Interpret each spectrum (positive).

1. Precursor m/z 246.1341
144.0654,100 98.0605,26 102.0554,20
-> Ion C11H20NO5+, likely [M+H]+ of C11H19NO5; structure open. Class: Carboxylic acids and derivatives. Confidence 0.99. Retention time: 1322 s.
Peak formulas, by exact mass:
  98.0605 C5H8NO+ loss of C6H12O4
  102.0554 C4H8NO2+ loss of C7H12O3
  144.0654 C6H10NO3+ loss of C5H10O2

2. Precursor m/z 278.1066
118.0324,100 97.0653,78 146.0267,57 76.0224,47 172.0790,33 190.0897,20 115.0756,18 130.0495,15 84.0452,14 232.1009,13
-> Ion C11H20NO5S+, likely [M+H]+ of C11H19NO5S; structure open. Class: Carboxylic acids and derivatives. Confidence 0.99. Retention time: 1318 s.
Chance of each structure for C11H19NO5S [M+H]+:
  0.12 6-(2-acetamido-2-carboxyethyl)sulfanylhexanoic acid, CC(=O)NC(CSCCCCCC(=O)O)C(=O)O
  0.12 CCCC(CC(=O)O)SCC(NC(C)=O)C(=O)O (in silico)
  0.76 something else
Peak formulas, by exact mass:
  76.0224 C2H6NS+
  84.0452 C4H6NO+ loss of C7H14O4S
  97.0653 C6H9O+ loss of C5H11NO4S
  115.0756 C6H11O2+ loss of C5H9NO3S
  118.0324 C4H8NOS+ loss of C7H12O4
  130.0495 C5H8NO3+ loss of C6H12O2S
  146.0267 C5H8NO2S+ loss of C6H12O3
  172.0790 C8H14NOS+ loss of C3H6O4
  190.0897 C8H16NO2S+ loss of C3H4O3
  232.1009 C10H18NO3S+ loss of CH2O2

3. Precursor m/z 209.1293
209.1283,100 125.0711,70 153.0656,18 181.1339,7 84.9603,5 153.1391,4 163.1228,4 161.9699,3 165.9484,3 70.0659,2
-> Composition C11H17N2O2+; not identified further. Confidence 0.97. Retention time: 1308 s.
Peak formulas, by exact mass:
  125.0711 C6H9N2O+ loss of C5H8O
  153.0656 C7H9N2O2+ loss of C4H8
  153.1391 C9H17N2+ loss of C2O2
  163.1228 C10H15N2+ loss of CH2O2
  181.1339 C10H17N2O+ loss of CO
  209.1283 C11H17N2O2+ (precursor)

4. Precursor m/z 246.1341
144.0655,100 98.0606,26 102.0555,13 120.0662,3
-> Ion C11H20NO5+, likely [M+H]+ of C11H19NO5; structure open. Class: Carboxylic acids and derivatives. Confidence 0.99. Retention time: 1314 s.
Peak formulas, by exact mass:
  98.0606 C5H8NO+ loss of C6H12O4
  102.0555 C4H8NO2+ loss of C7H12O3
  144.0655 C6H10NO3+ loss of C5H10O2

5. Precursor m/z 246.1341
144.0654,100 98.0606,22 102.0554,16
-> Ion C11H20NO5+, likely [M+H]+ of C11H19NO5; structure open. Class: Carboxylic acids and derivatives. Confidence 0.99. Retention time: 1320 s.
Peak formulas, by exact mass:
  98.0606 C5H8NO+ loss of C6H12O4
  102.0554 C4H8NO2+ loss of C7H12O3
  144.0654 C6H10NO3+ loss of C5H10O2

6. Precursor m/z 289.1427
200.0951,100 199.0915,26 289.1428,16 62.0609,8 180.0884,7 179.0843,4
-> Unknown. Retention time: 1311 s.

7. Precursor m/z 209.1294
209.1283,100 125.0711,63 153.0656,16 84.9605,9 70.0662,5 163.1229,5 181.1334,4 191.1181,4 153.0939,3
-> Composition C11H17N2O2+; not identified further. Confidence 0.97. Retention time: 1306 s.
Peak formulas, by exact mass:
  70.0662 C4H8N+ loss of C7H9NO2
  125.0711 C6H9N2O+ loss of C5H8O
  153.0656 C7H9N2O2+ loss of C4H8
  163.1229 C10H15N2+ loss of CH2O2
  181.1334 C10H17N2O+ loss of CO
  191.1181 C11H15N2O+ loss of H2O
  209.1283 C11H17N2O2+ (precursor)

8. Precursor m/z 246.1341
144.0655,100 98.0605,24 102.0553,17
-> Ion C11H20NO5+, likely [M+H]+ of C11H19NO5; structure open. Class: Carboxylic acids and derivatives. Confidence 0.99. Retention time: 1307 s.
Peak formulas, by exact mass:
  98.0605 C5H8NO+ loss of C6H12O4
  102.0553 C4H8NO2+ loss of C7H12O3
  144.0655 C6H10NO3+ loss of C5H10O2

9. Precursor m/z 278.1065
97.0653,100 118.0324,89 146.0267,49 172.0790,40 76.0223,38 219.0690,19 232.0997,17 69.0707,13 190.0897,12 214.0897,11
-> Ion C11H20NO5S+, likely [M+H]+ of C11H19NO5S; structure open. Class: Carboxylic acids and derivatives. Confidence 0.98. Retention time: 1313 s.
Chance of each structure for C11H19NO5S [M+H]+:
  0.12 6-(2-acetamido-2-carboxyethyl)sulfanylhexanoic acid, CC(=O)NC(CSCCCCCC(=O)O)C(=O)O
  0.12 CCCC(CC(=O)O)SCC(NC(C)=O)C(=O)O (in silico)
  0.76 something else
Peak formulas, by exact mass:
  69.0707 C5H9+
  76.0223 C2H6NS+
  97.0653 C6H9O+ loss of C5H11NO4S
  118.0324 C4H8NOS+ loss of C7H12O4
  146.0267 C5H8NO2S+ loss of C6H12O3
  172.0790 C8H14NOS+ loss of C3H6O4
  190.0897 C8H16NO2S+ loss of C3H4O3
  214.0897 C10H16NO2S+ loss of CH2O2 + H2O
  219.0690 C9H15O4S+ loss of C2H5NO
  232.0997 C10H18NO3S+ loss of CH2O2

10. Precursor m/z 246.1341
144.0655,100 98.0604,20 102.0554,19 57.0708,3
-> Ion C11H20NO5+, likely [M+H]+ of C11H19NO5; structure open. Class: Carboxylic acids and derivatives. Confidence 0.99. Retention time: 1305 s.
Peak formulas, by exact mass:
  98.0604 C5H8NO+ loss of C6H12O4
  102.0554 C4H8NO2+ loss of C7H12O3
  144.0655 C6H10NO3+ loss of C5H10O2

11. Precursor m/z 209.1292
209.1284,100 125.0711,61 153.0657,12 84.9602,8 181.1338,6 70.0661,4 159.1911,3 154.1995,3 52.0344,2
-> Composition C11H17N2O2+; not identified further. Confidence 0.97. Retention time: 1317 s.
Peak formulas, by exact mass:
  70.0661 C4H8N+ loss of C7H9NO2
  125.0711 C6H9N2O+ loss of C5H8O
  153.0657 C7H9N2O2+ loss of C4H8
  181.1338 C10H17N2O+ loss of CO
  209.1284 C11H17N2O2+ (precursor)

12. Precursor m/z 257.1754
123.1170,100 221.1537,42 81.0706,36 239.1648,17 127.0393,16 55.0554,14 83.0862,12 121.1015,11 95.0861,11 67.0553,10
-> Ion C14H25O4+, likely [M+H]+ of C14H24O4; structure open. Confidence 0.95. Retention time: 1308 s.
Peak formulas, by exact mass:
  81.0706 C6H9+ loss of C8H16O4
  83.0862 C6H11+ loss of C8H14O4
  95.0861 C7H11+ loss of C7H14O4
  121.1015 C9H13+ loss of C5H12O4
  123.1170 C9H15+ loss of C5H10O4
  127.0393 C6H7O3+ loss of C8H18O
  221.1537 C14H21O2+ loss of 2 H2O
  239.1648 C14H23O3+ loss of H2O

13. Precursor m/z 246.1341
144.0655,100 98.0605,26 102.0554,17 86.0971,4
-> Ion C11H20NO5+, likely [M+H]+ of C11H19NO5; structure open. Class: Carboxylic acids and derivatives. Confidence 0.98. Retention time: 1311 s.
Peak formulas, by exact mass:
  98.0605 C5H8NO+ loss of C6H12O4
  102.0554 C4H8NO2+ loss of C7H12O3
  144.0655 C6H10NO3+ loss of C5H10O2

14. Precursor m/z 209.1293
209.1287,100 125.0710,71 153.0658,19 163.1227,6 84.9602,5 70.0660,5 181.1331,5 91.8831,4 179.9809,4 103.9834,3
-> Composition C11H17N2O2+; not identified further. Confidence 0.97. Retention time: 1323 s.
Peak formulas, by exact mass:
  70.0660 C4H8N+ loss of C7H9NO2
  125.0710 C6H9N2O+ loss of C5H8O
  153.0658 C7H9N2O2+ loss of C4H8
  163.1227 C10H15N2+ loss of CH2O2
  181.1331 C10H17N2O+ loss of CO
  209.1287 C11H17N2O2+ (precursor)

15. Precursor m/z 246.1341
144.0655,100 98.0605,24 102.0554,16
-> Ion C11H20NO5+, likely [M+H]+ of C11H19NO5; structure open. Class: Carboxylic acids and derivatives. Confidence 0.99. Retention time: 1310 s.
Peak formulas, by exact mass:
  98.0605 C5H8NO+ loss of C6H12O4
  102.0554 C4H8NO2+ loss of C7H12O3
  144.0655 C6H10NO3+ loss of C5H10O2

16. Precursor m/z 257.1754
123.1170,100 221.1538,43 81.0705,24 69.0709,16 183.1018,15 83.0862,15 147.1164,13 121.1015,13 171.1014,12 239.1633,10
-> Ion C14H25O4+, likely [M+H]+ of C14H24O4; structure open. Confidence 0.92. Retention time: 1309 s.
Peak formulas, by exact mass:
  69.0709 C5H9+ loss of C9H16O4
  81.0705 C6H9+ loss of C8H16O4
  83.0862 C6H11+ loss of C8H14O4
  121.1015 C9H13+ loss of C5H12O4
  123.1170 C9H15+ loss of C5H10O4
  147.1164 C11H15+ loss of C3H10O4
  171.1014 C9H15O3+ loss of C5H10O
  183.1018 C10H15O3+ loss of C4H10O
  221.1538 C14H21O2+ loss of 2 H2O

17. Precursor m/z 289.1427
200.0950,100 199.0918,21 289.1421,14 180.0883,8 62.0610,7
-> Not annotated. Retention time: 1312 s.

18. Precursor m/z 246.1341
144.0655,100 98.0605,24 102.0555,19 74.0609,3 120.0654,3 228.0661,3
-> Ion C11H20NO5+, likely [M+H]+ of C11H19NO5; structure open. Confidence 0.99. Retention time: 1308 s.
Peak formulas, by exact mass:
  98.0605 C5H8NO+ loss of C6H12O4
  102.0555 C4H8NO2+ loss of C7H12O3
  144.0655 C6H10NO3+ loss of C5H10O2

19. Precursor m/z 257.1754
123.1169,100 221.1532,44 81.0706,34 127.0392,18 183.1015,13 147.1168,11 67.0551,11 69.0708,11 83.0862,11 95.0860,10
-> Ion C14H25O4+, likely [M+H]+ of C14H24O4; structure open. Confidence 0.94. Retention time: 1305 s.
Peak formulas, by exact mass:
  67.0551 C5H7+ loss of C9H18O4
  69.0708 C5H9+ loss of C9H16O4
  81.0706 C6H9+ loss of C8H16O4
  83.0862 C6H11+ loss of C8H14O4
  95.0860 C7H11+ loss of C7H14O4
  123.1169 C9H15+ loss of C5H10O4
  127.0392 C6H7O3+ loss of C8H18O
  147.1168 C11H15+ loss of C3H10O4
  183.1015 C10H15O3+ loss of C4H10O
  221.1532 C14H21O2+ loss of 2 H2O

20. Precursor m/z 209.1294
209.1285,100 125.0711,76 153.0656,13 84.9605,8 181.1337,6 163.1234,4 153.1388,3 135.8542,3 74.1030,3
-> Composition C11H17N2O2+; not identified further. Confidence 0.97. Retention time: 1310 s.
Peak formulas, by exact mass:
  125.0711 C6H9N2O+ loss of C5H8O
  153.0656 C7H9N2O2+ loss of C4H8
  153.1388 C9H17N2+ loss of C2O2
  163.1234 C10H15N2+ loss of CH2O2
  181.1337 C10H17N2O+ loss of CO
  209.1285 C11H17N2O2+ (precursor)

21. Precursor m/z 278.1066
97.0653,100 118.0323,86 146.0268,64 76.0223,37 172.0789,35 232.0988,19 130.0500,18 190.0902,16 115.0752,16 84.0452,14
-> Ion C11H20NO5S+, likely [M+H]+ of C11H19NO5S; structure open. Class: Carboxylic acids and derivatives. Confidence 0.98. Retention time: 1320 s.
Chance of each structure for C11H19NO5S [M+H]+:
  0.12 6-(2-acetamido-2-carboxyethyl)sulfanylhexanoic acid, CC(=O)NC(CSCCCCCC(=O)O)C(=O)O
  0.12 CCCC(CC(=O)O)SCC(NC(C)=O)C(=O)O (in silico)
  0.76 something else
Peak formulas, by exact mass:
  76.0223 C2H6NS+
  84.0452 C4H6NO+ loss of C7H14O4S
  97.0653 C6H9O+ loss of C5H11NO4S
  115.0752 C6H11O2+ loss of C5H9NO3S
  118.0323 C4H8NOS+ loss of C7H12O4
  130.0500 C5H8NO3+ loss of C6H12O2S
  146.0268 C5H8NO2S+ loss of C6H12O3
  172.0789 C8H14NOS+ loss of C3H6O4
  190.0902 C8H16NO2S+ loss of C3H4O3

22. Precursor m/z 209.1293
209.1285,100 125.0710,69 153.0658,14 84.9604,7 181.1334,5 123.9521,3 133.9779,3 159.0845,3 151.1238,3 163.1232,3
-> Composition C11H17N2O2+; not identified further. Confidence 0.97. Retention time: 1314 s.
Peak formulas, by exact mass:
  125.0710 C6H9N2O+ loss of C5H8O
  151.1238 C9H15N2+ loss of C2H2O2
  153.0658 C7H9N2O2+ loss of C4H8
  163.1232 C10H15N2+ loss of CH2O2
  181.1334 C10H17N2O+ loss of CO
  209.1285 C11H17N2O2+ (precursor)

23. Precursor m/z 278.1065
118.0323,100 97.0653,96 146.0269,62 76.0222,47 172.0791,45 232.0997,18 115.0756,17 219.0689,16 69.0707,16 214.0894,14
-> Ion C11H20NO5S+, likely [M+H]+ of C11H19NO5S; structure open. Confidence 0.98. Retention time: 1317 s.
Chance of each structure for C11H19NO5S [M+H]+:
  0.12 6-(2-acetamido-2-carboxyethyl)sulfanylhexanoic acid, CC(=O)NC(CSCCCCCC(=O)O)C(=O)O
  0.12 CCCC(CC(=O)O)SCC(NC(C)=O)C(=O)O (in silico)
  0.76 something else
Peak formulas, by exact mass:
  69.0707 C5H9+
  76.0222 C2H6NS+
  97.0653 C6H9O+ loss of C5H11NO4S
  115.0756 C6H11O2+ loss of C5H9NO3S
  118.0323 C4H8NOS+ loss of C7H12O4
  146.0269 C5H8NO2S+ loss of C6H12O3
  172.0791 C8H14NOS+ loss of C3H6O4
  214.0894 C10H16NO2S+ loss of CH2O2 + H2O
  219.0689 C9H15O4S+ loss of C2H5NO
  232.0997 C10H18NO3S+ loss of CH2O2

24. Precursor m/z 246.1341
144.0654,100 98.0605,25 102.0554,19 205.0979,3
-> Ion C11H20NO5+, likely [M+H]+ of C11H19NO5; structure open. Class: Carboxylic acids and derivatives. Confidence 0.99. Retention time: 1317 s.
Peak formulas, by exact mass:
  98.0605 C5H8NO+ loss of C6H12O4
  102.0554 C4H8NO2+ loss of C7H12O3
  144.0654 C6H10NO3+ loss of C5H10O2

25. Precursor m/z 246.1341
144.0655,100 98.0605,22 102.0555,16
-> Ion C11H20NO5+, likely [M+H]+ of C11H19NO5; structure open. Class: Carboxylic acids and derivatives. Confidence 0.99. Retention time: 1319 s.
Peak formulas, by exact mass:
  98.0605 C5H8NO+ loss of C6H12O4
  102.0555 C4H8NO2+ loss of C7H12O3
  144.0655 C6H10NO3+ loss of C5H10O2

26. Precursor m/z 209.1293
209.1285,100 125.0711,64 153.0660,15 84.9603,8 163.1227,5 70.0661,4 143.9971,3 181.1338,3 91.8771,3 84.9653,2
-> Composition C11H17N2O2+; not identified further. Confidence 0.97. Retention time: 1322 s.
Peak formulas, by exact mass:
  70.0661 C4H8N+ loss of C7H9NO2
  125.0711 C6H9N2O+ loss of C5H8O
  153.0660 C7H9N2O2+ loss of C4H8
  163.1227 C10H15N2+ loss of CH2O2
  181.1338 C10H17N2O+ loss of CO
  209.1285 C11H17N2O2+ (precursor)

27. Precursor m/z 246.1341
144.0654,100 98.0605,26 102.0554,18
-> Ion C11H20NO5+, likely [M+H]+ of C11H19NO5; structure open. Class: Carboxylic acids and derivatives. Confidence 0.99. Retention time: 1323 s.
Peak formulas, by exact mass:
  98.0605 C5H8NO+ loss of C6H12O4
  102.0554 C4H8NO2+ loss of C7H12O3
  144.0654 C6H10NO3+ loss of C5H10O2

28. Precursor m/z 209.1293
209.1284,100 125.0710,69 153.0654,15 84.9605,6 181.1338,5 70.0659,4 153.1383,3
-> Composition C11H17N2O2+; not identified further. Confidence 0.97. Retention time: 1320 s.
Peak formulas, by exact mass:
  70.0659 C4H8N+ loss of C7H9NO2
  125.0710 C6H9N2O+ loss of C5H8O
  153.0654 C7H9N2O2+ loss of C4H8
  153.1383 C9H17N2+ loss of C2O2
  181.1338 C10H17N2O+ loss of CO
  209.1284 C11H17N2O2+ (precursor)

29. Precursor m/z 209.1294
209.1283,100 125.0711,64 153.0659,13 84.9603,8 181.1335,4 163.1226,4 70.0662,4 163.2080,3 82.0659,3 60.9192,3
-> Composition C11H17N2O2+; not identified further. Confidence 0.97. Retention time: 1311 s.
Peak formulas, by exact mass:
  82.0659 C5H8N+ loss of C6H9NO2
  125.0711 C6H9N2O+ loss of C5H8O
  153.0659 C7H9N2O2+ loss of C4H8
  163.1226 C10H15N2+ loss of CH2O2
  181.1335 C10H17N2O+ loss of CO
  209.1283 C11H17N2O2+ (precursor)

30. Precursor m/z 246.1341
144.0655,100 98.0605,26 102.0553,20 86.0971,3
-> Ion C11H20NO5+, likely [M+H]+ of C11H19NO5; structure open. Class: Carboxylic acids and derivatives. Confidence 0.99. Retention time: 1313 s.
Peak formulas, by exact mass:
  98.0605 C5H8NO+ loss of C6H12O4
  102.0553 C4H8NO2+ loss of C7H12O3
  144.0655 C6H10NO3+ loss of C5H10O2

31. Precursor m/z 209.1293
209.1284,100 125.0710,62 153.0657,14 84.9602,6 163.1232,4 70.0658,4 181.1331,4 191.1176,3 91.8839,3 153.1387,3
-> Composition C11H17N2O2+; not identified further. Confidence 0.97. Retention time: 1305 s.
Peak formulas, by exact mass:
  70.0658 C4H8N+ loss of C7H9NO2
  125.0710 C6H9N2O+ loss of C5H8O
  153.0657 C7H9N2O2+ loss of C4H8
  153.1387 C9H17N2+ loss of C2O2
  163.1232 C10H15N2+ loss of CH2O2
  181.1331 C10H17N2O+ loss of CO
  191.1176 C11H15N2O+ loss of H2O
  209.1284 C11H17N2O2+ (precursor)

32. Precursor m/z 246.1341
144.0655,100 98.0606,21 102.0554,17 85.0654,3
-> Ion C11H20NO5+, likely [M+H]+ of C11H19NO5; structure open. Class: Carboxylic acids and derivatives. Confidence 0.99. Retention time: 1316 s.
Peak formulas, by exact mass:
  98.0606 C5H8NO+ loss of C6H12O4
  102.0554 C4H8NO2+ loss of C7H12O3
  144.0655 C6H10NO3+ loss of C5H10O2

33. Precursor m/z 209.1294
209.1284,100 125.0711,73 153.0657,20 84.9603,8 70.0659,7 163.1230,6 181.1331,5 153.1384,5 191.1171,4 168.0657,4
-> Composition C11H17N2O2+; not identified further. Confidence 0.97. Retention time: 1319 s.
Peak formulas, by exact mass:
  70.0659 C4H8N+ loss of C7H9NO2
  125.0711 C6H9N2O+ loss of C5H8O
  153.0657 C7H9N2O2+ loss of C4H8
  153.1384 C9H17N2+ loss of C2O2
  163.1230 C10H15N2+ loss of CH2O2
  181.1331 C10H17N2O+ loss of CO
  209.1284 C11H17N2O2+ (precursor)

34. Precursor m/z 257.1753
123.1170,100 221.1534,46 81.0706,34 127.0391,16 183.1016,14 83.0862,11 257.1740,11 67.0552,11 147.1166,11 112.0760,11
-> Ion C14H25O4+, likely [M+H]+ of C14H24O4; structure open. Confidence 0.95. Retention time: 1306 s.
Peak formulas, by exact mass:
  67.0552 C5H7+ loss of C9H18O4
  81.0706 C6H9+ loss of C8H16O4
  83.0862 C6H11+ loss of C8H14O4
  123.1170 C9H15+ loss of C5H10O4
  127.0391 C6H7O3+ loss of C8H18O
  147.1166 C11H15+ loss of C3H10O4
  183.1016 C10H15O3+ loss of C4H10O
  221.1534 C14H21O2+ loss of 2 H2O
  257.1740 C14H25O4+ (precursor)

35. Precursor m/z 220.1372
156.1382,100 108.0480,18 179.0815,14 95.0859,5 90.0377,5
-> Ion C10H22NO2S+, likely [M+H]+ of C10H21NO2S; structure open. Confidence 0.80. Retention time: 1317 s.
Peak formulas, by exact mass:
  90.0377 C3H8NS+ loss of C7H14O2
  95.0859 C7H11+ loss of C3H11NO2S
  108.0480 C3H10NOS+ loss of C7H12O
  156.1382 C9H18NO+ loss of CH4OS

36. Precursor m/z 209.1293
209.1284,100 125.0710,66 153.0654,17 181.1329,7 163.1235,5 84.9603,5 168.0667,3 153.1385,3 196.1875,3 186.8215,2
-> Composition C11H17N2O2+; not identified further. Confidence 0.97. Retention time: 1313 s.
Peak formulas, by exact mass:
  125.0710 C6H9N2O+ loss of C5H8O
  153.0654 C7H9N2O2+ loss of C4H8
  153.1385 C9H17N2+ loss of C2O2
  163.1235 C10H15N2+ loss of CH2O2
  181.1329 C10H17N2O+ loss of CO
  209.1284 C11H17N2O2+ (precursor)

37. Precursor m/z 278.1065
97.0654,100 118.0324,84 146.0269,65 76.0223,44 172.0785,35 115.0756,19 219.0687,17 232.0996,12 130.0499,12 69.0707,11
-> Ion C11H20NO5S+, likely [M+H]+ of C11H19NO5S; structure open. Class: Carboxylic acids and derivatives. Confidence 0.98. Retention time: 1314 s.
Chance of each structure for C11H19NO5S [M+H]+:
  0.12 6-(2-acetamido-2-carboxyethyl)sulfanylhexanoic acid, CC(=O)NC(CSCCCCCC(=O)O)C(=O)O
  0.12 CCCC(CC(=O)O)SCC(NC(C)=O)C(=O)O (in silico)
  0.76 something else
Peak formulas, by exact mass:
  69.0707 C5H9+
  76.0223 C2H6NS+
  97.0654 C6H9O+ loss of C5H11NO4S
  115.0756 C6H11O2+ loss of C5H9NO3S
  118.0324 C4H8NOS+ loss of C7H12O4
  130.0499 C5H8NO3+ loss of C6H12O2S
  146.0269 C5H8NO2S+ loss of C6H12O3
  172.0785 C8H14NOS+ loss of C3H6O4
  219.0687 C9H15O4S+ loss of C2H5NO
  232.0996 C10H18NO3S+ loss of CH2O2

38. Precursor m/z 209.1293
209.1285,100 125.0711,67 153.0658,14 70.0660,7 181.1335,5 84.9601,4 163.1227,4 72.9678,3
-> Composition C11H17N2O2+; not identified further. Confidence 0.97. Retention time: 1316 s.
Peak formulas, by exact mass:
  70.0660 C4H8N+ loss of C7H9NO2
  125.0711 C6H9N2O+ loss of C5H8O
  153.0658 C7H9N2O2+ loss of C4H8
  163.1227 C10H15N2+ loss of CH2O2
  181.1335 C10H17N2O+ loss of CO
  209.1285 C11H17N2O2+ (precursor)

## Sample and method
Organism or sample type: Streptomyces coelicolor
Mass spectrometer: Diones UltiMate 3000
Preparation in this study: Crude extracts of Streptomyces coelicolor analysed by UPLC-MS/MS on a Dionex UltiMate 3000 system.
Study: Streptomyces data August 2019
Keywords: Streptomyces
MassIVE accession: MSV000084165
